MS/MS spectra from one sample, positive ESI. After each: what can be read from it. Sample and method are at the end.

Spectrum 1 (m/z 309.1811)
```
* 309.181;49 [C16H25N2O4+ precursor]
* 250.107;100 [C13H16NO4+]
* 204.102;25 [C12H14NO2+]
* 162.055;7 [C9H8NO2+]
* 152.154;7
* 150.947;6
* 123.044;28 [C7H7O2+]
* 119.050;7 [C8H7O+]
* 108.928;7
* 102.849;6
* 86.060;11 [C4H8NO+]
* 55.068;6
```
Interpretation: Likely formula C16H25N2O4 ([M]+, ion C16H25N2O4+). Confidence 0.91. Elutes at 5.0 min.
Candidates for C16H25N2O4 [M]+, with the chance of each: C[N+](C)(C)CCCC(=O)NC(Cc1ccc(O)cc1)C(=O)O (in silico), p=0.23; not listed, p=0.77

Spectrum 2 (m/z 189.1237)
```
* 189.124;9 [C8H17N2O3+ precursor]
* 143.118;45 [C7H15N2O+]
* 132.102;63 [C6H14NO2+]
* 86.097;100 [C5H12N+]
```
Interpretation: Likely formula C8H16N2O3 ([M+H]+, ion C8H17N2O3+). Likely class: Carboxylic acids and derivatives. Confidence 0.98. Elutes at 5.2 min.
Candidates for C8H16N2O3 [M+H]+, with the chance of each: Gly-Ile, CCC(C)C(NC(=O)CN)C(=O)O, p=0.16; Gly-Leu, CC(C)CC(NC(=O)CN)C(=O)O, p=0.12; not listed, p=0.72

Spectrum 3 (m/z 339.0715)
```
* 339.072;25 [C15H15O9+ precursor]
* 321.061;60 [C15H13O8+]
* 303.050;36 [C15H11O7+]
* 277.071;5 [C14H13O6+]
* 275.055;14 [C14H11O6+]
* 257.045;17 [C14H9O5+]
* 247.060;6 [C13H11O5+]
* 241.050;5 [C14H9O4+]
* 231.066;7 [C13H11O4+]
* 229.050;13 [C13H9O4+]
* 219.066;2
* 213.055;5 [C13H9O3+]
* 203.070;4 [C12H11O3+]
* 201.055;7 [C12H9O3+]
* 195.030;7 [C9H7O5+]
* 188.047;5
* 187.040;2
* 165.018;5 [C8H5O4+]
* 163.040;5 [C9H7O3+]
* 161.060;5 [C10H9O2+]
* 151.039;2
* 149.024;5 [C8H5O3+]
* 139.039;100 [C7H7O3+]
* 123.044;2
* 111.044;4 [C6H7O2+]
* 93.034;2
* 68.998;6 [C3HO2+]
* 65.039;2
```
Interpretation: Likely formula C15H14O9 ([M+H]+, ion C15H15O9+). Confidence 0.94. Elutes at 5.2 min.

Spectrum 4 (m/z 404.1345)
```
* 404.135;100 [C20H22NO8+ precursor]
* 387.109;9 [C20H19O8+]
* 386.124;13 [C20H20NO7+]
* 358.079;1
* 337.226;1
* 328.027;1
* 249.076;7 [C13H13O5+]
* 248.092;5 [C13H14NO4+]
* 221.045;4 [C11H9O5+]
* 202.087;1 [C12H12NO2+]
* 193.050;1 [C10H9O4+]
* 175.039;1 [C10H7O3+]
* 149.061;1 [C9H9O2+]
* 139.039;16 [C7H7O3+]
* 107.021;1
* 91.055;1 [C7H7+]
* 56.050;1 [C3H6N+]
```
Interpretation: The ion is C20H22NO8+. Confidence 0.99. Elutes at 5.4 min.

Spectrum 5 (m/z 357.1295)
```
* 357.130;100 [C15H21N2O8+ precursor]
* 339.117;4
* 321.108;5
* 311.124;28 [C14H19N2O6+]
* 298.136;2
* 279.940;2
* 262.226;2
* 242.103;28 [C11H16NO5+]
* 225.077;4 [C11H13O5+]
* 206.080;3
* 196.097;14 [C10H14NO3+]
* 179.071;43 [C10H11O3+]
* 164.070;4 [C9H10NO2+]
* 145.875;2
* 136.077;2 [C8H10NO+]
* 132.045;4 [C8H6NO+]
* 130.082;2
* 123.044;2 [C7H7O2+]
* 95.050;2 [C6H7O+]
* 74.024;11 [C2H4NO2+]
* 70.029;17 [C3H4NO+]
* 53.045;2
* 50.920;2
```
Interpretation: The ion is C15H21N2O8+. Likely class: Carboxylic acids and derivatives. Confidence 0.98. Elutes at 5.4 min.

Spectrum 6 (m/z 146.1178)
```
* 123.023;9
* 122.020;11
* 97.008;3
* 72.081;100 [C4H10N+]
* 55.055;12 [C4H7+]
```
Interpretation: The ion is C7H16NO2+. Confidence 1.00. Elutes at 5.5 min.

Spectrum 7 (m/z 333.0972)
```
* 333.097;80 [C17H17O7+ precursor]
* 315.087;3
* 199.823;2
* 192.950;2
* 181.049;11 [C9H9O4+]
* 177.055;10 [C10H9O3+]
* 165.055;100 [C9H9O3+]
* 163.039;9 [C9H7O3+]
* 159.044;3
* 141.055;4
* 139.039;62 [C7H7O3+]
* 135.045;5 [C8H7O2+]
* 123.045;4 [C7H7O2+]
* 107.050;7 [C7H7O+]
* 92.002;2
* 69.034;33 [C4H5O+]
```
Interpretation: Likely formula C17H16O7 ([M+H]+, ion C17H17O7+). Confidence 0.94. Elutes at 5.5 min.

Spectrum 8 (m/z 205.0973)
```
* 188.071;100 [C11H10NO2+]
* 170.060;5 [C11H8NO+]
* 159.092;5 [C10H11N2+ tryptophan immonium]
* 146.060;46 [C9H8NO+]
* 144.081;10 [C10H10N+]
* 143.073;5
* 142.066;5 [C10H8N+]
* 132.081;7 [C9H10N+ (piece *Cc1c[nH]c2ccccc12)]
* 118.065;33 [C8H8N+ (piece *c1c[nH]c2ccccc12)]
* 115.054;2 [C9H7+]
```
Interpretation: Tryptophan, C11H12N2O2, [M+H]+, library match (level 2). SMILES NC(Cc1c[nH]c2ccccc12)C(=O)O. Elutes at 5.7 min.

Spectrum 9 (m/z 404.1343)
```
* 404.135;100 [C20H22NO8+ precursor]
* 387.107;10 [C20H19O8+]
* 386.124;14 [C20H20NO7+]
* 353.823;1
* 350.422;1
* 314.366;1
* 249.076;6 [C13H13O5+]
* 248.092;5 [C13H14NO4+]
* 221.045;6 [C11H9O5+]
* 202.087;2 [C12H12NO2+]
* 175.039;1 [C10H7O3+]
* 147.045;2 [C9H7O2+]
* 139.039;17 [C7H7O3+]
```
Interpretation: The ion is C20H22NO8+. Confidence 0.99. Elutes at 5.8 min.

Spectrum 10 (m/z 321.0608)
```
* 321.061;46 [C15H13O8+ precursor]
* 303.050;26 [C15H11O7+]
* 275.055;8 [C14H11O6+]
* 257.045;6 [C14H9O5+]
* 229.050;6 [C13H9O4+]
* 201.053;3
* 183.029;3 [C8H7O5+]
* 165.019;17 [C8H5O4+]
* 139.039;100 [C7H7O3+]
* 111.044;3
* 68.997;2 [C3HO2+]
* 65.039;3 [C5H5+]
* 55.018;3 [C3H3O+]
```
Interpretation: Putatively Dihydromyricetin (C15H12O8, [M+H]+): c1(O)cc(C2Oc3cc(O)cc(O)c3C(O)C2=O)cc(O)c1O. Elutes at 5.8 min.

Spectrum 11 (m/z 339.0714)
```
* 339.072;8 [C15H15O9+ precursor]
* 321.061;86 [C15H13O8+]
* 303.051;23 [C15H11O7+]
* 275.057;3
* 257.045;6 [C14H9O5+]
* 213.056;2
* 201.054;3
* 183.029;4
* 165.018;15 [C8H5O4+]
* 163.039;9 [C9H7O3+]
* 139.039;100 [C7H7O3+]
* 121.029;2
* 111.044;3
* 93.034;3
* 68.998;7 [C3HO2+]
* 65.039;2
* 55.018;3
```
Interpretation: Likely formula C15H14O9 ([M+H]+, ion C15H15O9+). Confidence 0.97. Elutes at 6.5 min.

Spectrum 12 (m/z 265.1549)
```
* 265.155;100 [C14H21N2O3+ precursor]
* 219.149;16 [C13H19N2O+]
* 173.192;1
* 160.076;1 [C10H10NO+]
* 142.065;1 [C10H8N+]
* 132.081;5 [C9H10N+]
* 130.066;1 [C9H8N+]
* 118.065;12 [C8H8N+]
* 117.070;5 [C9H9+]
* 115.055;1 [C9H7+]
* 91.054;3 [C7H7+]
* 60.081;8 [C3H10N+]
* 59.073;4
* 58.066;8 [C3H8N+]
```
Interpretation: The ion is C14H21N2O3+. Confidence 0.95. Elutes at 6.6 min.
Candidates for C14H21N2O3 [M]+, with the chance of each: C[N+](C)(C)CC(=O)NC(Cc1ccccc1)C(=O)O (in silico), p=0.22; not listed, p=0.78

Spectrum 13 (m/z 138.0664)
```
* 138.066;100 [C6H8N3O+ precursor]
* 123.043;6 [C5H5N3O+•]
* 110.071;43 [C5H8N3+]
* 83.061;8 [C4H7N2+]
* 69.045;20 [C3H5N2+]
* 57.056;4
```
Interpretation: Likely formula C6H7N3O ([M+H]+, ion C6H8N3O+). Confidence 0.96. Elutes at 7.0 min.

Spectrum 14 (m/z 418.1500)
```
* 418.150;100 [C21H24NO8+ precursor]
* 400.142;18
* 311.222;2
* 262.107;5
* 250.108;63 [C13H16NO4+]
* 205.050;5 [C11H9O4+]
* 177.055;93 [C10H9O3+]
* 175.039;5 [C10H7O3+]
* 163.039;11 [C9H7O3+]
* 149.060;17
* 139.039;18 [C7H7O3+]
* 135.045;3 [C8H7O2+]
* 121.065;3
* 107.050;4
* 82.017;2
* 60.954;2
```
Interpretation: Formula C21H23NO8, ion [M+H]+. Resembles N-ethyl-2-pyrrolidinone substituted flavan-3-ols (three hydroxy groups on B-ring) (CCN1C(=O)CCC1c1c(O)cc(O)c2c1OC(c1cc(O)c(O)c(O)c1)C(O)C2) but not peak for peak; possibly an isomer. Elutes at 7.7 min.

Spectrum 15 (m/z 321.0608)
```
* 321.061;51 [C15H13O8+ precursor]
* 309.118;2
* 303.050;24 [C15H11O7+]
* 275.055;5 [C14H11O6+]
* 257.044;3 [C14H9O5+]
* 229.050;4 [C13H9O4+]
* 213.054;3
* 201.056;4 [C12H9O3+]
* 183.030;5 [C8H7O5+]
* 165.018;20 [C8H5O4+]
* 163.039;3 [C9H7O3+]
* 141.127;2
* 139.039;100 [C7H7O3+]
* 103.015;3
* 68.997;4 [C3HO2+]
* 67.054;2 [C5H7+]
* 65.039;4 [C5H5+]
* 55.018;3 [C3H3O+]
```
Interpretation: [M+H]+ of Dihydromyricetin (C15H12O8); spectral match. O=C1C(O)c2c(O)cc(O)cc2OC1c1cc(O)c(O)c(O)c1. Elutes at 8.0 min.

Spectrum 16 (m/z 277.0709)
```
* 277.071;81 [C14H13O6+ precursor]
* 259.060;18 [C14H11O5+]
* 233.081;30 [C13H13O4+]
* 231.065;100 [C13H11O4+]
* 230.957;66
* 212.946;74
* 203.071;19 [C12H11O3+]
* 190.063;5
* 189.055;10 [C11H9O3+]
* 163.039;31 [C9H7O3+]
* 157.065;5 [C11H9O+]
* 139.039;54 [C7H7O3+]
* 102.970;10
* 92.104;5
* 84.960;89
* 68.998;10 [C3HO2+]
```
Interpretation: The ion is C14H13O6+. Confidence 0.99. Elutes at 8.5 min.

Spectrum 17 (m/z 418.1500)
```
* 418.151;100 [C21H24NO8+ precursor]
* 400.140;15
* 357.066;3
* 262.110;4
* 250.108;77 [C13H16NO4+]
* 210.839;3
* 205.050;5 [C11H9O4+]
* 188.944;3
* 177.055;90 [C10H9O3+]
* 176.887;3
* 159.043;3
* 157.990;2
* 149.060;5
* 139.039;18 [C7H7O3+]
* 137.929;3
* 135.044;3 [C8H7O2+]
* 131.049;3
* 128.018;3
* 66.894;3
```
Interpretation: C21H23NO8, [M+H]+: N-ethyl-2-pyrrolidinone substituted flavan-3-ols (three hydroxy groups on B-ring) or an isomer (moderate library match). CCN1C(=O)CCC1c1c(O)cc(O)c2c1OC(c1cc(O)c(O)c(O)c1)C(O)C2. Elutes at 8.9 min.

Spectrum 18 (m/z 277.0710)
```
* 277.071;27 [C14H13O6+ precursor]
* 259.060;4 [C14H11O5+]
* 231.066;7 [C13H11O4+]
* 230.957;10
* 215.071;3
* 212.947;10
* 163.039;6 [C9H7O3+]
* 151.039;6 [C8H7O3+]
* 139.039;100 [C7H7O3+]
* 111.044;3 [C6H7O2+]
* 95.049;5 [C6H7O+]
* 93.034;3 [C6H5O+]
* 84.960;15
* 68.997;7 [C3HO2+]
* 67.054;5 [C5H7+]
* 65.039;3 [C5H5+]
* 55.018;3 [C3H3O+]
```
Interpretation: Putatively teadenol A (C14H12O6, [M+H]+): C(=O)(O)C1=CC(=C)C2Oc3cc(O)cc(O)c3CC2O1. Elutes at 13.1 min.

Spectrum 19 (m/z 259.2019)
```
* 259.202;34 [C13H27N2O3+ precursor]
* 213.160;3
* 185.165;10 [C10H21N2O+]
* 160.134;99 [C8H18NO2+]
* 146.118;7 [C7H16NO2+]
* 86.097;58 [C5H12N+]
* 72.081;100 [C4H10N+]
* 55.055;16 [C4H7+]
```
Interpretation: Likely formula C13H26N2O3 ([M+H]+, ion C13H27N2O3+). Likely class: Carboxylic acids and derivatives. Confidence 1.00. Elutes at 13.6 min.
Candidates for C13H26N2O3 [M+H]+, with the chance of each: CCOC(=O)C(NC(=O)C(N)C(C)C)C(C)CC (in silico), p=0.13; not listed, p=0.87

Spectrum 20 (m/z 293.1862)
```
* 293.187;100 [C16H25N2O3+ precursor]
* 265.153;1
* 242.081;1
* 233.199;1
* 219.149;17 [C13H19N2O+]
* 176.038;1
* 132.081;11 [C9H10N+]
* 130.065;1 [C9H8N+]
* 118.066;7 [C8H8N+]
* 117.070;5 [C9H9+]
* 115.054;2 [C9H7+]
* 105.022;1
* 84.930;1
* 60.081;7 [C3H10N+]
* 59.073;1
* 58.066;5 [C3H8N+]
```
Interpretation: Likely formula C16H24N2O3 ([M+H]+, ion C16H25N2O3+). Confidence 0.83. Elutes at 13.8 min.

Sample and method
The study covers: Eurotium cristatum, Cladosporium tenuissimum, Penicillium sp., Penicillium oxalicum
Treatment: EGCG bioconversion by fungus
Medium: tea-based medium
Method: Q Exactive
Study: 15 fungal isolates bioconversion EGCG
Keywords: flavan-3-ol B-ring fission analogues, Fuzhuan brick tea, dark teas, solid-state fermentation system, fungi, inclusion complexation
MassIVE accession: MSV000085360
